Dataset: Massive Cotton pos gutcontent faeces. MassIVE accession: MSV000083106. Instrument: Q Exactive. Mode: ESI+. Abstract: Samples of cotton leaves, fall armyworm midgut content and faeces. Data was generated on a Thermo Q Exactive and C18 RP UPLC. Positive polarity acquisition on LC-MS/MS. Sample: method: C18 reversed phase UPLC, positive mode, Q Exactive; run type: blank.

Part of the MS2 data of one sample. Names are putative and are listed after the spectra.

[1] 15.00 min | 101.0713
101.0714; 101 = precursor / 88.9011; 24 /
63.9004; 21 / 60.0451; 999 = C2H6NO+ loss of C2H3N /
59.0611; 596 = C2H7N2+ loss of C2H2O / 56.0502; 41 = C3H6N+ loss of CH3NO
[2] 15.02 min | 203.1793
203.1793; 999 = precursor / 198.0005; 71 /
179.9905; 152 / 175.1476; 74 /
161.1329; 87 = C12H17+ loss of C3H6 / 147.1170; 446 = C11H15+ loss of C4H8 /
133.9748; 109 / 133.1011; 192 = C10H13+ loss of C5H10 /
121.1013; 81 = C9H13+ loss of C6H10 / 119.0856; 152 = C9H11+ loss of C6H12 /
109.1016; 99 = C8H13+ loss of C7H10 / 107.0858; 101 = C8H11+ loss of C7H12 /
105.0701; 229 = C8H9+ loss of C7H14 / 95.0859; 61 = C7H11+ /
93.0703; 71 = C7H9+ / 86.9754; 58 /
81.0703; 99 = C6H9+ / 73.9753; 54 /
69.0705; 61 = C5H9+
[3] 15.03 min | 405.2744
405.2713; 129 = precursor / 388.2469; 125 /
379.9206; 39 / 338.3769; 44 /
259.2053; 410 = C18H27O+ / 241.1945; 157 /
231.2106; 38 / 221.1791; 40 /
175.1471; 42 / 161.1319; 52 /
159.1167; 82 = C12H15+ / 147.1170; 113 = C11H15+ /
147.0765; 596 = C5H11N2O3+ / 145.1007; 44 = C11H13+ /
133.1013; 115 = C10H13+ / 130.0500; 999 = C5H8NO3+ /
129.0661; 538 = C5H9N2O2+ / 121.1014; 39 /
102.0552; 52 = C4H8NO2+ / 101.0711; 70 = C4H9N2O+ /
84.0449; 234 = C4H6NO+ / 83.0609; 127 = C4H7N2+
[4] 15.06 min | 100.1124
100.1125; 394 = precursor / 83.0861; 999 = C6H11+ loss of NH3 /
83.0244; 150 / 57.0454; 122 /
55.0549; 365 = C4H7+ loss of C2H7N
[5] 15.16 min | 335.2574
335.2576; 999 = precursor / 317.2468; 111 /
261.2208; 139 = C18H29O+ loss of C3H6O2 / 243.2113; 65 = C18H27+ loss of C3H8O3 /
217.7906; 55 / 173.1325; 58 = C13H17+ /
161.1325; 61 = C12H17+ / 149.1325; 84 = C11H17+ /
147.1169; 85 = C11H15+ / 145.1013; 67 = C11H13+ /
135.1169; 150 = C10H15+ / 133.1014; 69 = C10H13+ /
121.1014; 87 = C9H13+ / 119.0855; 61 = C9H11+ /
109.1013; 90 = C8H13+ / 107.0858; 98 = C8H11+ /
95.0860; 173 = C7H11+ / 93.0704; 130 = C7H9+ /
91.0547; 61 = C7H7+ / 81.0705; 257 = C6H9+ /
67.0548; 154 = C5H7+ / 57.0342; 59 = C3H5O+
[6] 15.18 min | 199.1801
199.1803; 940 = precursor / 121.1014; 94 = C9H13+ loss of C2H10N2O /
116.9675; 64 / 116.9622; 65 /
115.9638; 60 / 107.0858; 68 = C8H11+ loss of C3H12N2O /
100.0760; 440 = C5H10NO+ loss of C6H13N / 94.9722; 58 /
81.0705; 58 = C6H9+ / 74.0971; 999 = C4H12N+ /
69.0705; 49 = C5H9+
[7] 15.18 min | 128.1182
128.1183; 160 = precursor / 111.0920; 999 = C6H11N2+ loss of NH3 /
100.0874; 176 = C4H10N3+ loss of C2H4 / 86.0606; 345 /
85.0765; 101 = C4H9N2+ loss of C2H5N / 70.0657; 182 = C4H8N+ loss of C2H6N2 /
58.0658; 384 = C3H8N+ loss of C3H6N2
[8] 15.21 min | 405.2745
405.2742; 203 = precursor / 388.2476; 132 = C23H34NO4+ loss of NH3 /
276.2310; 56 / 270.2584; 49 /
259.2053; 370 = C18H27O+ / 241.1950; 110 /
217.2476; 103 / 217.2358; 82 /
168.1166; 51 / 165.9788; 55 /
161.1326; 125 = C12H17+ / 159.1170; 93 = C12H15+ /
147.1168; 137 = C11H15+ / 147.0764; 651 = C5H11N2O3+ /
145.1013; 60 = C11H13+ / 133.1014; 160 = C10H13+ /
130.0500; 999 = C5H8NO3+ / 129.0660; 536 = C5H9N2O2+ /
119.0860; 85 / 101.0713; 123 = C4H9N2O+ /
84.0450; 282 = C4H6NO+ / 83.0610; 156 = C4H7N2+
[9] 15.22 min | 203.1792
203.1794; 999 = precursor / 179.9908; 196 /
175.1481; 53 = C13H19+ loss of C2H4 / 161.1324; 175 = C12H17+ loss of C3H6 /
160.9411; 46 / 147.1170; 401 = C11H15+ loss of C4H8 /
133.9745; 74 / 133.1013; 204 = C10H13+ loss of C5H10 /
123.1172; 40 = C9H15+ loss of C6H8 / 121.8732; 43 /
121.1014; 96 = C9H13+ loss of C6H10 / 119.0858; 148 = C9H11+ loss of C6H12 /
109.1015; 162 = C8H13+ loss of C7H10 / 107.0859; 123 = C8H11+ loss of C7H12 /
105.0703; 173 = C8H9+ loss of C7H14 / 95.0861; 128 = C7H11+ /
81.0705; 123 = C6H9+ / 69.0706; 58 = C5H9+
[10] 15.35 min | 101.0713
101.0714; 194 = precursor / 83.0609; 47 = C4H7N2+ loss of H2O /
67.9178; 28 / 60.0451; 999 = C2H6NO+ loss of C2H3N /
59.0611; 929 = C2H7N2+ loss of C2H2O / 56.0501; 107 = C3H6N+ loss of CH3NO
[11] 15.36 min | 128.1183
128.1184; 143 = precursor / 111.0921; 999 = C6H11N2+ loss of NH3 /
103.9714; 39 / 100.0873; 211 = C4H10N3+ loss of C2H4 /
86.0607; 228 / 85.0765; 132 = C4H9N2+ loss of C2H5N /
80.9589; 45 / 70.0657; 263 = C4H8N+ loss of C2H6N2 /
58.0658; 212 = C3H8N+ loss of C3H6N2 / 56.9041; 44 /
51.0709; 48
[12] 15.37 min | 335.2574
335.2577; 999 = precursor / 317.2475; 89 = C21H33O2+ loss of H2O /
261.2206; 107 / 243.2107; 66 = C18H27+ loss of C3H8O3 /
217.1744; 87 / 163.1481; 67 = C12H19+ /
161.1332; 68 = C12H17+ / 147.1171; 77 = C11H15+ /
145.1015; 57 = C11H13+ / 135.1168; 113 = C10H15+ /
133.1014; 68 = C10H13+ / 121.1014; 84 = C9H13+ /
109.1015; 163 = C8H13+ / 107.0860; 114 = C8H11+ /
105.0701; 66 = C8H9+ / 95.0861; 216 = C7H11+ /
93.0704; 126 = C7H9+ / 81.0705; 257 = C6H9+ /
79.0548; 84 = C6H7+ / 69.0706; 61 = C5H9+ /
67.0549; 128 = C5H7+ / 57.0342; 68 = C3H5O+
[13] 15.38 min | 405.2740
405.2732; 141 = precursor / 398.9705; 60 /
388.2473; 123 / 319.1868; 148 /
259.2054; 378 = C18H27O+ / 245.9506; 55 /
241.1949; 135 / 217.2469; 109 /
199.1476; 61 / 175.1483; 58 /
161.1321; 68 = C12H17+ / 159.1170; 119 = C12H15+ /
147.1165; 115 = C11H15+ / 147.0765; 684 = C5H11N2O3+ /
133.8214; 48 / 133.1009; 123 = C10H13+ /
130.0501; 999 = C5H8NO3+ / 129.0660; 501 = C5H9N2O2+ /
105.0702; 58 / 101.0712; 94 = C4H9N2O+ /
84.0450; 271 = C4H6NO+ / 83.0608; 153 = C4H7N2+
[14] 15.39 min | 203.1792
203.1794; 999 = precursor / 179.9907; 211 /
175.1482; 63 = C13H19+ loss of C2H4 / 161.1328; 103 = C12H17+ loss of C3H6 /
147.1167; 394 = C11H15+ loss of C4H8 / 142.1250; 51 /
133.9752; 55 / 133.1013; 178 = C10H13+ loss of C5H10 /
121.1016; 102 = C9H13+ loss of C6H10 / 119.0859; 160 = C9H11+ loss of C6H12 /
109.1016; 146 = C8H13+ loss of C7H10 / 107.0861; 82 = C8H11+ loss of C7H12 /
105.0704; 135 = C8H9+ loss of C7H14 / 95.0861; 148 = C7H11+ /
90.1079; 39 / 81.0706; 66 = C6H9+ /
69.0708; 43 = C5H9+
[15] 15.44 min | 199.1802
199.1804; 768 = precursor / 121.1013; 61 = C9H13+ loss of C2H10N2O /
100.0761; 363 = C5H10NO+ loss of C6H13N / 74.0971; 999 = C4H12N+ /
62.0558; 57 / 59.9048; 59 /
52.8944; 56
[16] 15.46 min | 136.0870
136.0869; 999 = precursor / 109.0765; 162 = C6H9N2+ loss of HCN /
96.0684; 186 / 58.0290; 139
[17] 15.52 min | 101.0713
101.0713; 179 = precursor / 84.0813; 30 /
83.0609; 59 = C4H7N2+ loss of H2O / 75.0265; 23 /
60.0451; 906 = C2H6NO+ loss of C2H3N / 59.0611; 999 = C2H7N2+ loss of C2H2O /
58.0295; 67 = C2H4NO+ loss of C2H5N / 56.0502; 62 = C3H6N+ loss of CH3NO
[18] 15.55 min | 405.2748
405.2737; 136 = precursor / 388.2485; 104 = C23H34NO4+ loss of NH3 /
286.1166; 71 / 259.7563; 73 /
259.2056; 344 = C18H27O+ / 241.1947; 100 /
199.1474; 75 / 164.0206; 57 /
161.1322; 86 = C12H17+ / 159.1163; 64 /
149.1326; 77 / 147.1167; 95 = C11H15+ /
147.0763; 759 = C5H11N2O3+ / 145.1010; 75 = C11H13+ /
140.9346; 61 / 133.1013; 97 = C10H13+ /
130.8338; 61 / 130.0500; 999 = C5H8NO3+ /
129.0661; 621 = C5H9N2O2+ / 101.0712; 149 = C4H9N2O+ /
84.0450; 233 = C4H6NO+ / 83.0608; 177 = C4H7N2+
[19] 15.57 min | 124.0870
124.0870; 999 = precursor / 107.0610; 180 = C6H7N2+ loss of NH3 /
97.0767; 109 = C5H9N2+ loss of HCN / 83.0610; 213 = C4H7N2+ loss of C2H3N /
81.0453; 83 = C4H5N2+ loss of C2H5N / 80.0500; 52 = C5H6N+ loss of CH4N2 /
76.8988; 53
[20] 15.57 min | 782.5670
782.5678; 535 = precursor / 723.4929; 355 = C39H73NaO8P+ loss of C3H9N /
599.5004; 441 / 577.5201; 204 /
498.4464; 35 / 406.6769; 36 /
247.0097; 29 / 242.0891; 27 /
229.9929; 32 / 219.9309; 29 /
202.2598; 28 / 184.0737; 101 /
146.9818; 999 = C2H5NaO4P+ / 114.0456; 28 /
109.1016; 33 / 95.0859; 66 = C7H11+ /
86.0970; 398 = C5H12N+ / 85.1018; 34 /
81.0706; 92 = C6H9+ / 71.0862; 32 /
69.0706; 37 / 67.0550; 43 = C5H7+
[21] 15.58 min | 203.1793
203.1794; 999 = precursor / 179.9903; 235 /
179.9813; 67 / 161.1323; 213 = C12H17+ loss of C3H6 /
147.1168; 381 = C11H15+ loss of C4H8 / 133.9746; 113 /
133.1011; 205 = C10H13+ loss of C5H10 / 123.1166; 63 = C9H15+ loss of C6H8 /
121.1013; 89 = C9H13+ loss of C6H10 / 119.0856; 207 = C9H11+ loss of C6H12 /
109.1016; 149 = C8H13+ loss of C7H10 / 107.0859; 91 = C8H11+ loss of C7H12 /
105.0704; 129 = C8H9+ loss of C7H14 / 95.0860; 179 = C7H11+ /
93.0703; 70 = C7H9+ / 81.0704; 103 = C6H9+ /
75.0460; 44
[22] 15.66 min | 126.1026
126.1029; 999 = precursor / 109.0765; 304 = C6H9N2+ loss of NH3 /
96.0813; 84 / 86.0843; 78 /
85.0765; 255 = C4H9N2+ loss of C2H3N / 84.0686; 48 /
83.0860; 86 / 83.0610; 78 = C4H7N2+ loss of C2H5N /
82.0657; 60 = C5H8N+ loss of CH4N2 / 70.0657; 96 = C4H8N+ loss of C2H4N2 /
68.0502; 291 = C4H6N+ loss of C2H6N2 / 59.0611; 398 = C2H7N2+ loss of C4H5N
[23] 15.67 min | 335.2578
335.2575; 999 = precursor / 272.0083; 47 /
261.2213; 115 = C18H29O+ loss of C3H6O2 / 243.2109; 96 = C18H27+ loss of C3H8O3 /
217.7831; 58 / 173.1324; 60 = C13H17+ /
149.1323; 64 = C11H17+ / 145.1012; 53 = C11H13+ /
135.1168; 76 = C10H15+ / 133.1011; 70 = C10H13+ /
131.0859; 76 = C10H11+ / 121.1014; 107 = C9H13+ /
119.0855; 57 = C9H11+ / 109.1013; 103 = C8H13+ /
107.0859; 90 = C8H11+ / 105.0703; 51 = C8H9+ /
95.0860; 193 = C7H11+ / 93.0702; 102 = C7H9+ /
91.0546; 48 = C7H7+ / 81.0705; 226 = C6H9+ /
67.0548; 130 = C5H7+ / 57.0342; 71 = C3H5O+
[24] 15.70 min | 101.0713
101.0715; 202 / 99.0659; 23 /
84.0892; 24 / 83.0609; 62 = C4H7N2+ loss of H2O /
60.0451; 750 = C2H6NO+ loss of C2H3N / 59.0611; 999 = C2H7N2+ loss of C2H2O /
58.0657; 33 / 58.0294; 50 = C2H4NO+ loss of C2H5N /
56.0501; 55 = C3H6N+ loss of CH3NO
[25] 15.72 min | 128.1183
128.1183; 119 = precursor / 111.0920; 999 = C6H11N2+ loss of NH3 /
100.0873; 168 = C4H10N3+ loss of C2H4 / 86.0606; 282 /
85.0765; 82 = C4H9N2+ loss of C2H5N / 84.0562; 55 = C3H6N3+ loss of C3H8 /
83.0610; 35 / 70.0658; 233 = C4H8N+ loss of C2H6N2 /
58.0659; 274 = C3H8N+ loss of C3H6N2

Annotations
1 (101.0713): Ion formula C4H9N2O+; adduct and structure open. Estimated probability 1.00.
2 (203.1793): Ion formula C15H23+; adduct and structure open.
3 (405.2744): Level 3: related to the [M+H]+ ion of a known compound, CCCCCCCCCCCC(=O)NC(CCC(N)=O)C(=O)O, with +C6H4 (+76.0313 Da). Formula C23H36N2O4, [M+H]+. The scaffold is a hypothesis.
4 (100.1124): Ion formula C6H14N+; adduct and structure open. Estimated probability 1.00.
5 (335.2574): Ion formula C21H35O3+; adduct and structure open.
6 (199.1801): Likely formula C11H22N2O ([M+H]+, ion C11H23N2O+). Likely class: Organic carbonic acids and derivatives. Estimated probability 0.92.
Structure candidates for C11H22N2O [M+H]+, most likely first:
  3-cyclohexyl-1,1-diethylurea, CCN(CC)C(=O)NC1CCCCC1: 20%
  none of these: 80%
7 (128.1182): Ion formula C6H14N3+; adduct and structure open. Estimated probability 1.00.
Structure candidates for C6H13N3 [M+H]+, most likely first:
  3-(3-aminopropylamino)propanenitrile, N#CCCNCCCN: 10%
  (2-methyl-1,4,5,6-tetrahydropyrimidin-6-yl)methanamine, CC1=NCCC(CN)N1: 6%
  none of these: 84%
8 (405.2745): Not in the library, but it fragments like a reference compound (CCCCCCCCCCCC(=O)NC(CCC(N)=O)C(=O)O) offset by +76.0313 = +C6H4. Ion C23H37N2O4+, neutral C23H36N2O4. The link is tentative.
9 (203.1792): Ion formula C15H23+; adduct and structure open. Estimated probability 1.00.
10 (101.0713): Ion formula C4H9N2O+; adduct and structure open.
11 (128.1183): Ion formula C6H14N3+; adduct and structure open. Estimated probability 1.00.
Structure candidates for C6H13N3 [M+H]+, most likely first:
  3-(3-aminopropylamino)propanenitrile, N#CCCNCCCN: 10%
  (2-methyl-1,4,5,6-tetrahydropyrimidin-6-yl)methanamine, CC1=NCCC(CN)N1: 6%
  none of these: 84%
12 (335.2574): Ion formula C21H35O3+; adduct and structure open. Estimated probability 1.00.
13 (405.2740): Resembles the [M+H]+ spectrum of a known compound (CCCCCCCCCCCC(=O)NC(CCC(N)=O)C(=O)O, m/z 329.2435); the precursor differs by +C6H4. Likely C23H36N2O4, observed as [M+H]+. Treat the relationship as a lead only.
14 (203.1792): Ion formula C15H23+; adduct and structure open. Estimated probability 1.00.
15 (199.1802): Likely formula C11H22N2O ([M+H]+, ion C11H23N2O+). Likely class: Organic carbonic acids and derivatives. Estimated probability 0.94.
Structure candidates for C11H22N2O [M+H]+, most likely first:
  3-cyclohexyl-1,1-diethylurea, CCN(CC)C(=O)NC1CCCCC1: 24%
  3-(cyclopentylmethyl)-1,1-diethylurea, CCN(CC)C(=O)NCC1CCCC1: 6%
  none of these: 70%
16 (136.0870): Likely formula C7H9N3 ([M+H]+, ion C7H10N3+). Estimated probability 0.94.
Structure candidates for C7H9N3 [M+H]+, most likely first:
  5-(2-isocyanoethyl)-1-methylimidazole, [C-]#[N+]CCc1cncn1C: 9%
  2-(2-isocyanoethyl)-1-methylimidazole, [C-]#[N+]CCc1nccn1C: 5%
  6,7-dihydro-5H-cyclopenta[d]pyrimidin-4-amine, Nc1ncnc2c1CCC2: 4%
  none of these: 82%
17 (101.0713): Ion formula C4H9N2O+; adduct and structure open. Estimated probability 0.95.
18 (405.2748): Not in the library, but it fragments like a known compound (CCCCCCCCCCCC(=O)NC(CCC(N)=O)C(=O)O) offset by +76.0313 = +C6H4. That gives C23H36N2O4 ([M+H]+). The scaffold is a hypothesis.
19 (124.0870): Ion formula C6H10N3+; adduct and structure open. Estimated probability 1.00.
20 (782.5670): Best ion formula, uncertain: C42H82NNaO8P+. Likely class: Glycerophospholipids.
21 (203.1793): Ion formula C15H23+; adduct and structure open. Estimated probability 1.00.
22 (126.1026): Ion formula C6H12N3+; adduct and structure open. Estimated probability 1.00.
23 (335.2578): Ion formula C21H35O3+; adduct and structure open. Estimated probability 1.00.
24 (101.0713): Ion formula C4H9N2O+; adduct and structure open. Estimated probability 0.95.
25 (128.1183): Ion formula C6H14N3+; adduct and structure open.
Structure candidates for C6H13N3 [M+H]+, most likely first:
  3-(3-aminopropylamino)propanenitrile, N#CCCNCCCN: 10%
  (2-methyl-1,4,5,6-tetrahydropyrimidin-6-yl)methanamine, CC1=NCCC(CN)N1: 6%
  none of these: 84%
